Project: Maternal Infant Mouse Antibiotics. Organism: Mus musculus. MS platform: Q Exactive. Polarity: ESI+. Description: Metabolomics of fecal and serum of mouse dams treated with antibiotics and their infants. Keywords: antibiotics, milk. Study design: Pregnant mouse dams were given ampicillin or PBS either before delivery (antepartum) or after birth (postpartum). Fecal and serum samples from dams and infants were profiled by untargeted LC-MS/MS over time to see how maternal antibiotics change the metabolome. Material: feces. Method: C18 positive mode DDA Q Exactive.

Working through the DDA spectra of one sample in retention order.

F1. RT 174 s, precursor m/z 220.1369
strong (>30%): 125.0963 [C8H13O+ loss of C2H9NOS] 203.1102 [C10H19O2S+ loss of NH3] 97.1014 [C7H13+ loss of C3H9NO2S] 178.1229 119.0493 58.0657 [C3H8N+ loss of C7H14O2S]
medium (5-30%): 143.1069 [C8H15O2+ loss of C2H7NS] 135.0443 83.0857 [C6H11+ loss of C4H11NO2S] 90.9768 91.0544 [C7H7+ loss of C3H15NO2S] 61.0111 [C2H5S+ loss of C8H17NO2] 55.0548 [C4H7+ loss of C6H15NO2S] 163.0391 107.0857 [C8H11+ loss of C2H11NO2S] 69.0340 [C4H5O+ loss of C6H17NOS] 67.0547 [C5H7+ loss of C5H15NO2S] 126.0998 81.0701 [C6H9+ loss of C4H13NO2S] 204.1135 177.0908 59.0734 161.0597 87.0442 [C4H7O2+ loss of C6H15NS]
weak (<5%): 115.0575 [C6H11S+ loss of C4H11NO2] 95.0857 [C7H11+ loss of C3H11NO2S] 99.0439 [C5H7O2+ loss of C5H15NS] 162.1446
Best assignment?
Ion formula C10H22NO2S+; adduct and structure open.

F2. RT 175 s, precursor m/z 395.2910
strong (>30%): 377.2805 [C22H37N2O3+ loss of H2O] 72.0812 [C4H10N+] 395.2912 [C22H39N2O4+ (precursor)]
medium (5-30%): 359.2699 [C22H35N2O2+ loss of 2 H2O] 378.2838 342.2430 [C22H32NO2+ loss of 2 H2O + NH3] 81.0702 [C6H9+] 121.1013 [C9H13+] 95.0856 [C7H11+] 93.0700 [C7H9+] 147.0808 [C10H11O+] 360.2535 [C22H34NO3+ loss of H2O + NH3] 107.0857 [C8H11+] 70.0656 [C4H8N+] 253.1588 243.1749 271.1696 225.1641 79.0546 [C6H7+] 67.0547 [C5H7+] 163.0757 [C10H11O2+] 109.1014 [C8H13+] 149.1329 [C11H17+] 175.0757 [C11H11O2+] 135.1171 [C10H15+] 151.0757 [C9H11O2+] 201.0911 [C13H13O2+ loss of C9H26N2O2] 133.1013 [C10H13+]
What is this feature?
Ion formula C22H39N2O4+; adduct and structure open.

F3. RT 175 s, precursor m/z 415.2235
strong (>30%): 72.0812 [C4H10N+] 220.1336 [C13H18NO2+ loss of C10H13NO3] 250.1441 [C14H20NO3+ loss of C9H11NO2] 237.1602 [C13H21N2O2+ loss of C10H10O3] 267.1705 [C14H23N2O3+ loss of C9H8O2] 137.0599 [C8H9O2+]
medium (5-30%): 107.0492 [C7H7O+] 415.2278 [C23H31N2O5+ (precursor)] 70.0655 [C4H8N+] 117.0545 [C5H9O3+] 221.1366 149.0600 [C9H9O2+] 399.3227 116.0708 [C5H10NO2+] 179.0703 [C10H11O3+] 86.0967 [C5H12N+] 109.1014 [C8H13+] 269.2227 119.0858 [C9H11+] 372.1892 59.0497 [C3H7O+] 81.0703 [C6H9+] 107.0857 [C8H11+] 219.1494 [C13H19N2O+ loss of C10H12O4] 131.0858 [C10H11+] 89.0599 251.1476 268.1746
Identity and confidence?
C23H31N2O5+; most likely C23H30N2O5 as [M+H]+. No structure assigned. Class: Phenols.
Candidates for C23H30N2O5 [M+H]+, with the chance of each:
- COc1cc(CCC(=O)NCCCCNC(=O)CCc2ccc(O)cc2)ccc1O (in silico): 0.21
- other: 0.79

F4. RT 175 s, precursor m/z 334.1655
strong (>30%): 281.1176 [C18H17O3+ loss of 2 H2O + NH3] 133.0650 [C9H9O+]
medium (5-30%): 187.0756 [C12H11O2+ loss of C6H13NO3] 107.0493 [C7H7O+] 282.1210 263.1069 [C18H15O2+ loss of H9NO3] 205.0863 [C12H13O3+ loss of C6H11NO2] 145.0650 [C10H9O+ loss of C8H15NO4] 149.0600 [C9H9O2+ loss of C9H15NO3] 150.0634
weak (<5%): 134.0683 91.0544 [C7H7+] 161.0600 239.1072 179.0706 81.0702 264.1100 206.0898 159.0807 95.0857 188.0789 107.0856 121.1012 145.1013 109.1013 133.1013 283.1233 109.0650
What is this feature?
C18H24NO5+; most likely C18H20O5 as [M+NH4]+. No structure assigned.

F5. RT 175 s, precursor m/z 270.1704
strong (>30%): 76.0396 [C2H6NO2+ loss of C12H18O2] 135.1170 [C10H15+ loss of C4H9NO4] 177.1276 [C12H17O+ loss of C2H7NO3] 149.1327 [C11H17+ loss of C3H7NO4] 93.0700 [C7H9+ loss of C7H15NO4]
medium (5-30%): 133.1014 [C10H13+ loss of C4H11NO4] 107.0856 [C8H11+ loss of C6H13NO4] 153.1276 [C10H17O+ loss of C4H7NO3] 252.1597 [C14H22NO3+ loss of H2O] 270.1703 [C14H24NO4+ (precursor)] 79.0545 [C6H7+ loss of C8H17NO4] 151.1120 [C10H15O+ loss of C4H9NO3] 81.0701 [C6H9+ loss of C8H15NO4] 159.1170 [C12H15+ loss of C2H9NO4] 206.1541 [C13H20NO+ loss of CH2O2 + H2O] 97.0649 [C6H9O+ loss of C8H15NO3] 83.0494 [C5H7O+ loss of C9H17NO3] 121.1013 [C9H13+ loss of C5H11NO4] 95.0856 [C7H11+ loss of C7H13NO4] 91.0543 [C7H7+ loss of C7H17NO4] 136.1204 195.1381 [C12H19O2+ loss of C2H5NO2] 178.1309 118.0500 [C4H8NO3+ loss of C10H16O] 67.0547 [C5H7+] 150.1360 131.0857 [C10H11+ loss of C4H13NO4] 57.0704 [C4H9+]
Which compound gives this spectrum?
Ion formula C14H24NO4+; adduct and structure open. Class: Carboxylic acids and derivatives.

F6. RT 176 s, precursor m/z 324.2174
strong (>30%): 86.0966 [C5H12N+] 133.1014 [C10H13+ loss of C8H17NO4] 132.1021 [C6H14NO2+ loss of C12H16O2] 160.0759 [C10H10NO+ loss of C8H20O3] 147.1170 [C11H15+ loss of C7H15NO4] 105.0700 [C8H9+] 151.1120 [C10H15O+ loss of C8H15NO3] 131.0857 [C10H11+ loss of C8H19NO4]
medium (5-30%): 91.0545 [C7H7+] 193.1229 [C12H17O2+ loss of C6H13NO2] 168.1023 [C9H14NO2+ loss of C9H16O2] 175.1120 [C12H15O+ loss of C6H15NO3] 260.2010 [C17H26NO+ loss of CH2O2 + H2O] 119.0858 [C9H11+] 108.0808 [C7H10N+] 278.2124 [C17H28NO2+ loss of CH2O2] 93.0700 [C7H9+] 149.0963 [C10H13O+ loss of C8H17NO3] 81.0701 [C6H9+] 107.0856 [C8H11+] 124.0759 [C7H10NO+] 151.0756 [C9H11O2+ loss of C9H19NO2] 121.1014 [C9H13+] 306.2066 [C18H28NO3+ loss of H2O] 109.0649 [C7H9O+] 79.0545 [C6H7+] 95.0856 [C7H11+] 107.0494 [C7H7O+]
Annotation?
Ion formula C18H30NO4+; adduct and structure open. Class: Carboxylic acids and derivatives.

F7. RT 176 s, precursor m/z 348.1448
strong (>30%): 285.1125 [C17H17O4+ loss of CH5NO2] 107.0493 [C7H7O+] 225.0914 [C15H13O2+ loss of C3H9NO4] 267.1020 [C17H15O3+ loss of CH7NO3]
medium (5-30%): 226.0948 277.2169 286.1159 81.0701 [C6H9+] 121.1014 [C9H13+] 95.0857 [C7H11+] 295.0969 [C18H15O4+ loss of 2 H2O + NH3] 135.1169 [C10H15+] 189.0548 [C11H9O3+ loss of C7H13NO3] 93.0701 [C7H9+] 67.0546 [C5H7+] 173.0597 [C11H9O2+ loss of C7H13NO4] 133.1013 [C10H13+] 295.2272 268.1057 108.0527 259.2065 249.0913 [C17H13O2+ loss of CH9NO4] 99.0806 [C6H11O+] 142.0866 85.0650 [C5H9O+] 109.1013 [C8H13+] 219.1165 [C17H15+ loss of CH7NO6] 71.0496 [C4H7O+]
Identity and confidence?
C18H22NO6+; most likely C18H18O6 as [M+NH4]+. No structure assigned.

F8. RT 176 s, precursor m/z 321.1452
strong (>30%): 304.1185 [C16H18NO5+ loss of NH3] 257.1289 [C15H17N2O2+ loss of CH2O2 + H2O] 258.1129 [C15H16NO3+ loss of CH5NO2] 303.1345 [C16H19N2O4+ loss of H2O] 162.0551 [C9H8NO2+ loss of C7H13NO3] 86.0966 [C5H12N+]
medium (5-30%): 275.1394 [C15H19N2O3+ loss of CH2O2] 305.1222 258.1325 168.1021 [C9H14NO2+ loss of C7H7NO3] 259.1165 285.1241 [C16H17N2O3+ loss of 2 H2O] 286.1078 [C16H16NO4+ loss of H2O + NH3] 180.1022 [C10H14NO2+ loss of C6H7NO3] 229.1342 [C14H17N2O+ loss of C2H4O4] 95.0857 [C7H11+] 108.0809 [C7H10N+] 259.1446 [C15H19N2O2+ loss of CH2O3] 121.1015 [C9H13+] 119.0858 [C9H11+] 93.0701 [C7H9+] 138.0916 [C8H12NO+ loss of C8H9NO4] 81.0700 [C6H9+] 123.1170 [C9H15+ loss of C7H6N2O5] 107.0857 [C8H11+] 109.1013 [C8H13+] 190.0498 [C10H8NO3+ loss of C6H13NO2] 131.0858 [C10H11+ loss of C6H10N2O5]
Which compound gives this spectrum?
Ion formula C16H21N2O5+; adduct and structure open.

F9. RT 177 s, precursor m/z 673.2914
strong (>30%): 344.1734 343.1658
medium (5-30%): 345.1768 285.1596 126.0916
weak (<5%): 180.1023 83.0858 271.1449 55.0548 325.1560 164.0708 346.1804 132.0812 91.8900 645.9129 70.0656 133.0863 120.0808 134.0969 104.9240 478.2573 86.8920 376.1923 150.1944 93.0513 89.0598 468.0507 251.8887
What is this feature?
No annotation.

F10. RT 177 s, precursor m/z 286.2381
strong (>30%): 286.2379 [C16H32NO3+ (precursor)] 268.2274 [C16H30NO2+ loss of H2O] 76.0396 [C2H6NO2+]
medium (5-30%): 135.1171 [C10H15+ loss of C6H17NO3] 177.1275 270.1703 123.0806 [C8H11O+ loss of C8H21NO2] 93.0700 [C7H9+ loss of C9H23NO3] 252.1596 149.1328 [C11H17+ loss of C5H15NO3] 81.0701 [C6H9+] 107.0856 [C8H11+ loss of C8H21NO3] 70.0655 [C4H8N+] 133.1014 [C10H13+ loss of C6H19NO3] 233.1534 95.0858 [C7H11+ loss of C9H21NO3] 269.2302 251.1645 205.1588 [C14H21O+ loss of C2H11NO2] 159.1170 109.1015 [C8H13+ loss of C8H19NO3] 122.0602 [C7H8NO+ loss of C9H24O2] 97.0649 [C6H9O+ loss of C10H23NO2] 121.1014 [C9H13+ loss of C7H19NO3] 105.0700 [C8H9+ loss of C8H23NO3] 145.1011 [C11H13+ loss of C5H19NO3] 203.0735 121.0649 [C8H9O+ loss of C8H23NO2]
What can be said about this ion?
Ion formula C16H32NO3+; adduct and structure open.

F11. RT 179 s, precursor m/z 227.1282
strong (>30%): 111.0806 [C7H11O+ loss of C5H8O3] 169.0862 [C9H13O3+ loss of C3H6O] 195.1019 [C11H15O3+ loss of CH4O] 153.0912 [C9H13O2+ loss of C3H6O2] 107.0857 [C8H11+ loss of C4H8O4]
medium (5-30%): 95.0493 [C6H7O+ loss of C6H12O3] 109.0650 [C7H9O+ loss of C5H10O3] 91.0544 [C7H7+ loss of C5H12O4] 90.9768 93.0701 [C7H9+ loss of C5H10O4] 149.0599 [C9H9O2+ loss of C3H10O2] 121.1014 [C9H13+ loss of C3H6O4] 83.0858 [C6H11+ loss of C6H8O4] 125.0963 [C8H13O+ loss of C4H6O3] 147.1172 [C11H15+ loss of CH4O4] 149.0966 [C10H13O+ loss of C2H6O3] 109.1013 [C8H13+ loss of C4H6O4] 135.0807 [C9H11O+ loss of C3H8O3] 81.0701 [C6H9+ loss of C6H10O4] 185.1174 [C10H17O3+ loss of C2H2O] 170.0896 123.0806 [C8H11O+ loss of C4H8O3] 155.0705 [C8H11O3+ loss of C4H8O] 95.0857 [C7H11+ loss of C5H8O4] 167.1070 [C10H15O2+ loss of C2H4O2] 112.0840 151.0755 [C9H11O2+ loss of C3H8O2] 137.0600 [C8H9O2+ loss of C4H10O2]
What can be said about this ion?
Ion formula C12H19O4+; adduct and structure open.

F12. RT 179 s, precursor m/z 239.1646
strong (>30%): 105.0336 [C7H5O+ loss of C7H18O2] 163.0755 59.0497 [C3H7O+ loss of C11H16O2] 149.0600 121.1015 [C9H13+ loss of C5H10O3]
medium (5-30%): 147.1169 [C11H15+ loss of C3H8O3] 81.0702 [C6H9+ loss of C8H14O3] 105.0701 [C8H9+ loss of C6H14O3] 123.0806 [C8H11O+ loss of C6H12O2] 123.1171 [C9H15+ loss of C5H8O3] 119.0857 [C9H11+ loss of C5H12O3] 95.0856 [C7H11+ loss of C7H12O3] 76.0397 109.1013 [C8H13+ loss of C6H10O3] 107.0858 [C8H11+ loss of C6H12O3] 69.0703 [C5H9+ loss of C9H14O3] 239.1635 [C14H23O3+ (precursor)] 97.0649 [C6H9O+ loss of C8H14O2] 93.0700 [C7H9+ loss of C7H14O3] 67.0547 [C5H7+ loss of C9H16O3] 87.0442 [C4H7O2+ loss of C10H16O] 159.1171 [C12H15+ loss of C2H8O3] 109.0650 [C7H9O+ loss of C7H14O2] 165.1276 [C11H17O+ loss of C3H6O2] 137.0599 [C8H9O2+ loss of C6H14O] 221.1540 [C14H21O2+ loss of H2O] 113.0598 [C6H9O2+ loss of C8H14O] 133.1014 [C10H13+ loss of C4H10O3]
What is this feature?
Ion formula C14H23O3+; adduct and structure open.

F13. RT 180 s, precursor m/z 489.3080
strong (>30%): 86.0966 [C5H12N+] 233.1652 [C14H21N2O+] 261.1601 [C15H21N2O2+] 120.0810 [C8H10N+] 116.0708 [C5H10NO2+]
medium (5-30%): 229.1551 [C11H21N2O3+] 262.1637 234.1686 374.2441 [C21H32N3O3+ loss of C5H9NO2] 70.0655 [C4H8N+]
weak (<5%): 87.1000 69.0703 [C5H9+] 121.0842 230.1586 117.0742 329.2226 375.2470
What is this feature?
C26H41N4O5+; most likely C26H40N4O5 as [M+H]+. No structure assigned. Class: Polypeptides.
Candidates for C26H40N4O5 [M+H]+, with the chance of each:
- CCC(C)C(N)C(=O)NC(Cc1ccccc1)C(=O)NC(C(=O)N1CCCC1C(=O)O)C(C)CC (in silico): 0.09
- CCC(C)C(N)C(=O)NC(Cc1ccccc1)C(=O)NC(CC(C)C)C(=O)N1CCCC1C(=O)O (in silico): 0.03
- CCC(C)C(NC(=O)C(Cc1ccccc1)NC(=O)C(N)CC(C)C)C(=O)N1CCCC1C(=O)O (in silico): 0.03
- other: 0.85

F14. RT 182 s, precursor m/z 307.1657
strong (>30%): 289.1551 [C16H21N2O3+ loss of H2O] 150.0552 [C8H8NO2+ loss of C8H15NO2] 272.1284 [C16H18NO3+ loss of H2O + NH3] 122.0602 [C7H8NO+ loss of C9H15NO3] 138.0916 [C8H12NO+ loss of C8H11NO3] 290.1391 [C16H20NO4+ loss of NH3] 164.0708 [C9H10NO2+ loss of C7H13NO2] 244.1335 [C15H18NO2+ loss of CH5NO2] 140.1072 [C8H14NO+ loss of C8H9NO3]
medium (5-30%): 97.0649 [C6H9O+] 230.1178 [C14H16NO2+ loss of C2H7NO2] 108.0445 [C6H6NO+ loss of C10H17NO3] 290.1581 307.1664 [C16H23N2O4+ (precursor)] 273.1320 152.0710 [C8H10NO2+ loss of C8H13NO2] 291.1427 202.1228 [C13H16NO+ loss of C3H7NO3] 216.1018 [C13H14NO2+ loss of C3H9NO2] 81.0703 [C6H9+] 95.0857 [C7H11+] 93.0700 [C7H9+] 136.0758 [C8H10NO+ loss of C8H13NO3] 67.0546 [C5H7+] 151.0585 216.1387 [C14H18NO+ loss of C2H5NO3]
weak (<5%): 79.0545 [C6H7+] 107.0857 [C8H11+]
Best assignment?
Ion formula C16H23N2O4+; adduct and structure open.

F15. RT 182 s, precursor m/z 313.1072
strong (>30%): 149.0600 [C9H9O2+ loss of C9H8O3] 295.0970 [C18H15O4+ loss of H2O]
medium (5-30%): 267.1019 [C17H15O3+ loss of CH2O2] 249.0913 [C17H13O2+ loss of CH2O2 + H2O] 296.1004 107.0493 [C7H7O+] 105.0337 [C7H5O+] 277.0863 [C18H13O3+ loss of 2 H2O] 221.0961 [C16H13O+ loss of C2H4O4] 228.0479
weak (<5%): 95.0856 [C7H11+] 313.1075 [C18H17O5+ (precursor)] 225.0912 [C15H13O2+ loss of C3H4O3] 147.1170 121.1014 250.0950 133.1015 81.0701 268.1056 259.0752 278.0899 93.0700 119.0857 277.1441 173.0600 107.0856 85.0651 67.0546
Identity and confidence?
Ion formula C18H17O5+; adduct and structure open.

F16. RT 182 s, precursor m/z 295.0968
strong (>30%): 295.0969 [C18H15O4+ (precursor)] 267.1021 [C17H15O3+ loss of CO]
medium (5-30%): 81.0702 [C6H9+] 221.0966 [C16H13O+ loss of C2H2O3] 249.0913 [C17H13O2+ loss of CH2O2] 135.1171 180.0784 95.0857 277.1421 277.2166 95.0491 [C6H7O+] 79.0544 [C6H7+] 121.1013 91.0543 [C7H7+] 93.0701 [C7H9+] 69.0703 147.0444 [C9H7O2+ loss of C9H8O2] 279.1415 175.1117 163.0394 [C9H7O3+ loss of C9H8O] 67.0547 [C5H7+] 83.0857 133.1014 70.0656 107.0857 123.0417 99.0805 71.0859
What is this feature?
Formula only (level 4): ion C18H15O4+; adduct uncertain. Possibly an in-source product of F15.

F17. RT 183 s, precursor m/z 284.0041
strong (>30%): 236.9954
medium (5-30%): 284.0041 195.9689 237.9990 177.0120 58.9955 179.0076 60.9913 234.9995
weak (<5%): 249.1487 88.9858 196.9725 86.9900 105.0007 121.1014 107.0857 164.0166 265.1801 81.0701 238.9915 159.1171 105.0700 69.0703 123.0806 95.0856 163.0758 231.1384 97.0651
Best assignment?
Unknown.

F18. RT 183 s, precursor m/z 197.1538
strong (>30%): 57.0340 [C3H5O+ loss of C9H16O] 107.0857 [C8H11+ loss of C4H10O2] 125.0963 [C8H13O+ loss of C4H8O] 121.1014 [C9H13+ loss of C3H8O2] 123.1170 [C9H15+ loss of C3H6O2] 93.0701 [C7H9+ loss of C5H12O2]
medium (5-30%): 81.0701 [C6H9+ loss of C6H12O2] 179.1433 [C12H19O+ loss of H2O] 161.1328 [C12H17+ loss of 2 H2O] 123.0806 [C8H11O+ loss of C4H10O] 95.0857 [C7H11+ loss of C5H10O2] 197.1539 [C12H21O2+ (precursor)] 126.0997 135.1170 [C10H15+ loss of C2H6O2] 87.0807 [C5H11O+ loss of C7H10O] 58.0657 97.0650 [C6H9O+ loss of C6H12O] 79.0545 [C6H7+ loss of C6H14O2] 108.0890 122.1047 69.0703 [C5H9+ loss of C7H12O2] 140.1437 105.0699 [C8H9+ loss of C4H12O2] 71.0496 [C4H7O+ loss of C8H14O] 151.1119 [C10H15O+ loss of C2H6O] 85.0650 [C5H9O+ loss of C7H12O] 119.0857 [C9H11+ loss of C3H10O2]
weak (<5%): 67.0547 [C5H7+ loss of C7H14O2]
What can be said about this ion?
Ion formula C12H21O2+; adduct and structure open.

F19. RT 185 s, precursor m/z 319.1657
strong (>30%): 166.0866 [C9H12NO2+ loss of C8H11NO2] 148.0760 [C9H10NO+ loss of C8H13NO3] 194.0815 [C10H12NO3+ loss of C7H11NO]
medium (5-30%): 273.1601 [C16H21N2O2+ loss of CH2O2] 301.1551 [C17H21N2O3+ loss of H2O] 167.0899 149.0790 109.1013 [C8H13+] 195.0846 95.0857 [C7H11+] 97.0651 [C6H9O+] 124.0759 [C7H10NO+ loss of C10H13NO3] 93.0701 [C7H9+]
weak (<5%): 121.1013 [C9H13+ loss of C8H10N2O4] 81.0701 [C6H9+] 247.1696 [C16H23O2+ loss of CN2O2] 107.0857 [C8H11+] 231.1496 [C14H19N2O+ loss of C3H4O3] 274.1637 168.1022 150.0917 111.0805 258.1129 106.0653 109.0651 108.0809 302.1580 125.0598
Best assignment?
Ion formula C17H23N2O4+; adduct and structure open.

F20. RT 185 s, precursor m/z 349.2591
strong (>30%): 277.2165 [C18H29O2+ loss of H8O4] 121.1014 [C9H13+] 95.0856 [C7H11+] 81.0701 [C6H9+] 135.1170 [C10H15+] 93.0700 [C7H9+] 107.0857 [C8H11+] 67.0546 [C5H7+] 109.1014 [C8H13+] 295.2269 [C18H31O3+ loss of 3 H2O] 147.1171 [C11H15+]
medium (5-30%): 259.2060 [C18H27O+ loss of H10O5] 159.1172 [C12H15+ loss of C6H22O6] 69.0703 [C5H9+] 71.0495 [C4H7O+] 133.1014 [C10H13+] 97.1013 [C7H13+] 79.0545 [C6H7+] 119.0857 [C9H11+] 83.0858 [C6H11+] 139.1121 [C9H15O+] 111.0806 [C7H11O+] 123.1171 [C9H15+] 296.1008 125.0963 [C8H13O+] 105.0700 [C8H9+] 149.1327 [C11H17+] 85.0650 [C5H9O+]
Annotation?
C18H37O6+; most likely C18H36O6 as [M+H]+. No structure assigned. Class: Fatty Acyls.
Candidates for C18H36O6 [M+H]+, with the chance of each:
- 9,10,12,13-Tetrahydroxyoctadecanoic acid, CCCCCC(O)C(O)CC(O)C(O)CCCCCCCC(=O)O: 0.19
- O=C(O)CCCCCCCC(O)CCC(O)C(O)CCCCCO (in silico): 0.05
- other: 0.76

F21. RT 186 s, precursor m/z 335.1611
strong (>30%): 257.1288 [C15H17N2O2+ loss of C2H6O3] 285.1237 [C16H17N2O3+ loss of CH6O2] 303.1343 [C16H19N2O4+ loss of CH4O]
medium (5-30%): 258.1323 286.1270 304.1379 229.1339 [C14H17N2O+ loss of C3H6O4] 243.1130 [C14H15N2O2+ loss of C3H8O3] 210.1131 [C11H16NO3+ loss of C6H7NO2] 259.1446 [C15H19N2O2+ loss of C2H4O3]
weak (<5%): 95.0857 [C7H11+] 81.0701 109.1013 107.0857 212.1074 123.0806 147.1170 121.1012 214.1228 95.0493 123.1169 125.0963 97.0650 69.0703 135.0806 301.2168 165.0911 111.0807
What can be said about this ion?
C17H23N2O5+; most likely C17H22N2O5 as [M+H]+. No structure assigned.

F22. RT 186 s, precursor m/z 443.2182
strong (>30%): 177.0548 [C10H9O3+] 267.1707 [C14H23N2O3+ loss of C10H8O3]
medium (5-30%): 145.0286 [C9H5O2+] 178.0581 250.1441 [C14H20NO3+ loss of C10H11NO3] 72.0811 268.1740
weak (<5%): 137.0600 371.2585 146.0320 353.2482 95.0856 293.1496 [C15H21N2O4+ loss of C9H10O2] 157.1013 115.0868 [C5H11N2O+] 390.2736 372.2612 354.2505 251.1473 179.0705 [C10H11O3+] 443.2172 [C24H31N2O6+ (precursor)] 117.0336 [C8H5O+] 81.0701 199.1486 123.0805 149.0599 [C9H9O2+]
Identity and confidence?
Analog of Diferuloyl putrescine (COc1cc(C=CC(=O)NCCCCNC(=O)C=Cc2ccc(O)c(OC)c2)ccc1O); mass difference +2.0157, +H2. (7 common, 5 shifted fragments) Ion C24H31N2O6+, neutral C24H30N2O6. Suggests two more hydrogens (a reduced form). The scaffold is a hypothesis.
